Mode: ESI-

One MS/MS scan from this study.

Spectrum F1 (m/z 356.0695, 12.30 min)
157.0533 3 | 158.0612 31 <C10H8NO- loss of C9H7ClO3> | 253.0301 2 |
254.0378 7 <C15H9ClNO- loss of C4H6O3> | 255.0457 22 | 268.0538 3 |
269.0250 3 | 269.0614 14 | 270.0692 12 <C16H13ClNO- loss of C3H2O3> |
272.0480 3 | 282.0327 53 <C16H9ClNO2- loss of C3H6O2> | 297.0561 48 <C17H12ClNO2-•> |
312.0797 100 <C18H15ClNO2- loss of CO2>
-> Composition C19H15ClNO4-; not identified further. Class: Indoles and derivatives. (p = 1.00)
